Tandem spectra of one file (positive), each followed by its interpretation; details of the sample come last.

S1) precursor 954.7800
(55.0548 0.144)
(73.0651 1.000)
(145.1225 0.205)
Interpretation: No annotation. Retention 7.0 min.

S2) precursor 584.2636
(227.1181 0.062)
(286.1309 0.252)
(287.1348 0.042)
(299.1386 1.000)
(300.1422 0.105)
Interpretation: No annotation. Retention 6.1 min.

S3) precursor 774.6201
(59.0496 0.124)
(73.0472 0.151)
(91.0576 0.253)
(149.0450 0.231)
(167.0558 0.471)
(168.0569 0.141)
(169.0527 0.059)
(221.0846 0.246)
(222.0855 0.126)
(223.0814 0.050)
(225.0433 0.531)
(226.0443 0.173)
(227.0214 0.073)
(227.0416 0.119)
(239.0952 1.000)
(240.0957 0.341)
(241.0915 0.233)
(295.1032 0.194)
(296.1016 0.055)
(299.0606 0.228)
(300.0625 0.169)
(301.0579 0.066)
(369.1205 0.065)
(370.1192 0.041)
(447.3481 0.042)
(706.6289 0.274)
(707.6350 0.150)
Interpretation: No confident match or formula. Retention 6.8 min.

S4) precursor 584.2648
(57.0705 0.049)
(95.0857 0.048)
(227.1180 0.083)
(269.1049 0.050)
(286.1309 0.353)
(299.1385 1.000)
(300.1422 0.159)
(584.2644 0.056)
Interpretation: Not annotated. Retention 6.3 min.

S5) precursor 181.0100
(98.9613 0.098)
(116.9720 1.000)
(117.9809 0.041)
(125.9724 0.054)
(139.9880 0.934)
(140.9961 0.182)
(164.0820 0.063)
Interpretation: Not annotated. Retention 6.2 min.

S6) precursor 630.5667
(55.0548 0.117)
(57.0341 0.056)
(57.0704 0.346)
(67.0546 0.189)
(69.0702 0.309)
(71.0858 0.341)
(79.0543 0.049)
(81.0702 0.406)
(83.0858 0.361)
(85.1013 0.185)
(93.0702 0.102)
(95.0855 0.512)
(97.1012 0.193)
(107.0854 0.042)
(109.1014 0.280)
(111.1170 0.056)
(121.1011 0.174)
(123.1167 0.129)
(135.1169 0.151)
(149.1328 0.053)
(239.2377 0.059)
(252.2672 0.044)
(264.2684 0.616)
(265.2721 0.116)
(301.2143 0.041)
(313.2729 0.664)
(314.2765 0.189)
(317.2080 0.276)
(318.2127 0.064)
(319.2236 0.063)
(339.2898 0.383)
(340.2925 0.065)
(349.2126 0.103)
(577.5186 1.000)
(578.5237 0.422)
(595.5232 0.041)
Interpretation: The ion is C37H76NO6+. Likely class: Glycerolipids. Retention 6.7 min.
Fragment ions: 577.5186 C37H69O4+ loss of 2 H2O + NH3; 339.2898 C21H39O3+; 313.2729 C19H37O3+; 301.2143 C20H29O2+; 264.2684 C18H34N+; 252.2672 C17H34N+; 239.2377 C16H31O+; 149.1328 C11H17+; 135.1169 C10H15+; 123.1167 C9H15+; 121.1011 C9H13+; 111.1170 C8H15+; 109.1014 C8H13+; 107.0854 C8H11+; 97.1012 C7H13+; 95.0855 C7H11+; 93.0702 C7H9+; 85.1013 C6H13+; 83.0858 C6H11+; 81.0702 C6H9+; 79.0543 C6H7+; 71.0858 C5H11+; 69.0702 C5H9+; 67.0546 C5H7+; 57.0704 C4H9+; 57.0341 C3H5O+; 55.0548 C4H7+

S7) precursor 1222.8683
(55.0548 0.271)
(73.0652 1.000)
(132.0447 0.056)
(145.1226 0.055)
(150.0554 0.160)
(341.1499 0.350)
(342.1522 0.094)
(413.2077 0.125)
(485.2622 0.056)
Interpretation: Not annotated. Retention 6.3 min.

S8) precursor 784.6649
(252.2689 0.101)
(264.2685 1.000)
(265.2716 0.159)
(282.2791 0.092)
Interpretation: Head-group and chain ions give hexosylceramide: HexCer 18:1;O2/22:0, C46H89NO8, [M+H]+. Retention 6.2 min.
Fragment ions: 282.2791 C18H36NO+; 264.2685 C18H34N+; 252.2689 C17H34N+

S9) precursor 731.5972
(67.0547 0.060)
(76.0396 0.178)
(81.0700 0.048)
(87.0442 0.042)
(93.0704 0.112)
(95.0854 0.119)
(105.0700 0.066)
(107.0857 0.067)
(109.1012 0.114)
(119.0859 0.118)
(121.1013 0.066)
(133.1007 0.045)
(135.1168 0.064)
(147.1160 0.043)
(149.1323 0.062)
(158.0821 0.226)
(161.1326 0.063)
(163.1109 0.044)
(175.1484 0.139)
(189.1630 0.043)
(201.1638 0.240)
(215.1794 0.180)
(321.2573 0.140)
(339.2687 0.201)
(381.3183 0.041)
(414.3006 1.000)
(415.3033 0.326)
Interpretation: Ion C44H79N2O6+, likely [M+NH4]+ of C44H75NO6; structure open. Retention 6.2 min.
Fragment ions: 414.3006 C26H40NO3+; 339.2687 C24H35O+; 321.2573 C24H33+; 215.1794 C16H23+; 201.1638 C15H21+; 189.1630 C14H21+; 175.1484 C13H19+; 163.1109 C11H15O+; 161.1326 C12H17+; 158.0821 C7H12NO3+; 149.1323 C11H17+; 147.1160 C11H15+; 135.1168 C10H15+; 133.1007 C10H13+; 121.1013 C9H13+; 119.0859 C9H11+; 109.1012 C8H13+; 107.0857 C8H11+; 105.0700 C8H9+; 95.0854 C7H11+; 93.0704 C7H9+; 87.0442 C4H7O2+; 81.0700 C6H9+; 76.0396 C2H6NO2+; 67.0547 C5H7+
Chance of each structure for C44H75NO6 [M+NH4]+: CCCCCCCCC=CCCCCCCCC(=O)OC1CCC2(C)C(C1)CC(O)C1C2CCC2(C)C(C(C)CCC(=O)NCC(=O)O)CCC12 (in silico), p=11%; CCCCCCCCC=CCCCCCCCC(=O)OC1CCC2(C)C(CCC3C2CC(O)C2(C)C(C(C)CCC(=O)NCC(=O)O)CCC32)C1 (in silico), p=4%; CCCCCCC(O)CC=CCCCCCCCC(=O)OC1CC2C(CCC3CCCCC32C)C2CCC(C(C)CCC(=O)NCC(=O)O)C12C (in silico), p=3%; other, p=82%

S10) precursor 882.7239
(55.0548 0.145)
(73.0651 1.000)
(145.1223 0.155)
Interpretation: Not annotated. Retention 6.5 min.

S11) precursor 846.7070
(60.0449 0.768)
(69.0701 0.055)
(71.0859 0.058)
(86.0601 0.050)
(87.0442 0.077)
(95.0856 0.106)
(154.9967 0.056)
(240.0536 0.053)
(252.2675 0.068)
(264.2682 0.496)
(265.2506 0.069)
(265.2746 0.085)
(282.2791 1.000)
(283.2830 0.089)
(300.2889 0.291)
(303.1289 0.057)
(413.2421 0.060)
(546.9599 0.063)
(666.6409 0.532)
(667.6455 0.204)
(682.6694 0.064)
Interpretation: Ion C48H96NO10+, likely [M+H]+ of C48H95NO10; structure open. Likely class: Sphingolipids. Retention 6.8 min.
Fragment ions: 682.6694 C43H88NO4+; 666.6409 C42H84NO4+; 303.1289 C10H23O10+; 300.2889 C18H38NO2+; 282.2791 C18H36NO+; 264.2682 C18H34N+; 252.2675 C17H34N+; 95.0856 C7H11+; 87.0442 C4H7O2+; 86.0601 C4H8NO+; 71.0859 C5H11+; 69.0701 C5H9+; 60.0449 C2H6NO+

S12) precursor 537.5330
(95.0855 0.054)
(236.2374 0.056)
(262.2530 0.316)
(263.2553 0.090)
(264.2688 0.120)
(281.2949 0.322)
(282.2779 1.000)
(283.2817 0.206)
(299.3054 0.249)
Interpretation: Ion C34H69N2O2+, likely [M+H]+ of C34H68N2O2; structure open. Retention 6.5 min.
Fragment ions: 299.3054 C18H39N2O+; 282.2779 C18H36NO+; 281.2949 C18H37N2+; 264.2688 C18H34N+; 262.2530 C18H32N+; 236.2374 C16H30N+; 95.0855 C7H11+
Chance of each structure for C34H68N2O2 [M+H]+: N-[2-(hexadecanoylamino)ethyl]hexadecanamide, CCCCCCCCCCCCCCCC(=O)NCCNC(=O)CCCCCCCCCCCCCCC, p=45%; 2-hexyl-N-[2-(2-hexyldecanoylamino)ethyl]decanamide, CCCCCCCCC(CCCCCC)C(=O)NCCNC(=O)C(CCCCCC)CCCCCCCC, p=4%; other, p=51%

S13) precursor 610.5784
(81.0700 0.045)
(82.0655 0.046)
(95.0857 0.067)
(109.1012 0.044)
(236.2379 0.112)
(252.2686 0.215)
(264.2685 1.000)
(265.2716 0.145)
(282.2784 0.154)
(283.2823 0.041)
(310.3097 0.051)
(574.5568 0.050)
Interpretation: Ion C38H76NO4+, likely [M+H]+ of C38H75NO4; structure open. Likely class: Sphingolipids. Retention 6.1 min.
Fragment ions: 574.5568 C38H72NO2+ loss of 2 H2O; 310.3097 C20H40NO+; 282.2784 C18H36NO+; 264.2685 C18H34N+; 252.2686 C17H34N+; 236.2379 C16H30N+; 109.1012 C8H13+; 95.0857 C7H11+; 82.0655 C5H8N+; 81.0700 C6H9+

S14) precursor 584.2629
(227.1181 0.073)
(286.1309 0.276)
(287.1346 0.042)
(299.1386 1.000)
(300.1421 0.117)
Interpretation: Not annotated. Retention 5.9 min.

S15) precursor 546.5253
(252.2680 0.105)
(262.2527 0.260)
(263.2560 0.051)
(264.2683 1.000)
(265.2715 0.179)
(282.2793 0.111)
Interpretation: ceramide; Cer 18:1;O2/18:1; C36H69NO3; [M+H-H2O]+. Retention 7.0 min.
Fragment ions: 282.2793 C18H36NO+; 264.2683 C18H34N+; 262.2527 C18H32N+; 252.2680 C17H34N+

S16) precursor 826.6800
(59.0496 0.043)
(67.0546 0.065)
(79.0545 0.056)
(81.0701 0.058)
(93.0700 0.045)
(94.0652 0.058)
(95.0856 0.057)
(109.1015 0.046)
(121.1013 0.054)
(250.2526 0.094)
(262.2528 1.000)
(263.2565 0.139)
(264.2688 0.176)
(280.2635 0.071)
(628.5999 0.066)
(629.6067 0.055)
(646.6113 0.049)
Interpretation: Ion C48H92NO9+, likely [M+H]+ of C48H91NO9; structure open. Retention 6.2 min.
Fragment ions: 646.6113 C42H80NO3+; 280.2635 C18H34NO+; 264.2688 C18H34N+; 262.2528 C18H32N+; 250.2526 C17H32N+; 121.1013 C9H13+; 109.1015 C8H13+; 95.0856 C7H11+; 94.0652 C6H8N+; 93.0700 C7H9+; 81.0701 C6H9+; 79.0545 C6H7+; 67.0546 C5H7+; 59.0496 C3H7O+

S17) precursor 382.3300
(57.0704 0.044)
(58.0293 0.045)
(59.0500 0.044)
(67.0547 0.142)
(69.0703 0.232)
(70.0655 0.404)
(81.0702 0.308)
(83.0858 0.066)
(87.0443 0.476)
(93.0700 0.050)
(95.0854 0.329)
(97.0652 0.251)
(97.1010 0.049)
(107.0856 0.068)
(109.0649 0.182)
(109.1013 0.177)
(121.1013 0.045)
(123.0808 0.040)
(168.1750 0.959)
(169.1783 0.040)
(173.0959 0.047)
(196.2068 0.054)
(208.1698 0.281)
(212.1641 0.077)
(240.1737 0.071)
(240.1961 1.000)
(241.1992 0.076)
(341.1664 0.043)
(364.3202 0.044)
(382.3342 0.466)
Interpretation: C23H44NO3+ fits the precursor and fragments; [M+H]+ of C23H43NO3. Structure not assigned. Retention 6.1 min.
Fragment ions: 382.3342 C23H44NO3+ precursor; 364.3202 C23H42NO2+ loss of H2O; 240.1961 C14H26NO2+; 212.1641 C12H22NO2+; 208.1698 C13H22NO+; 196.2068 C13H26N+; 173.0959 C12H13O+; 168.1750 C11H22N+; 123.0808 C8H11O+; 121.1013 C9H13+; 109.1013 C8H13+; 109.0649 C7H9O+; 107.0856 C8H11+; 97.1010 C7H13+; 97.0652 C6H9O+; 95.0854 C7H11+; 93.0700 C7H9+; 87.0443 C4H7O2+; 83.0858 C6H11+; 81.0702 C6H9+; 70.0655 C4H8N+; 69.0703 C5H9+; 67.0547 C5H7+; 59.0500 C3H7O+; 58.0293 C2H4NO+; 57.0704 C4H9+

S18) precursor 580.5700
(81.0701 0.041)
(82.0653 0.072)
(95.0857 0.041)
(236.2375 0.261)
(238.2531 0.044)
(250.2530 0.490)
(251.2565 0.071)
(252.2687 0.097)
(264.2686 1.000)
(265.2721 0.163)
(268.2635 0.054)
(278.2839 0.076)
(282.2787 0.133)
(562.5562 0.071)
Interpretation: Ion C37H74NO3+, likely [M+H]+ of C37H73NO3; structure open. Retention 6.3 min.
Fragment ions: 562.5562 C37H72NO2+ loss of H2O; 282.2787 C18H36NO+; 278.2839 C19H36N+; 268.2635 C17H34NO+; 264.2686 C18H34N+; 252.2687 C17H34N+; 250.2530 C17H32N+; 238.2531 C16H32N+; 236.2375 C16H30N+; 95.0857 C7H11+; 82.0653 C5H8N+; 81.0701 C6H9+

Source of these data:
Organism: Homo sapiens
MS platform: Q Exactive
Sample metadata: method: C18 reverse phase, positive ESI, Q Exactive; extract: ethanol-water (9:1); material: feces; time: day 8
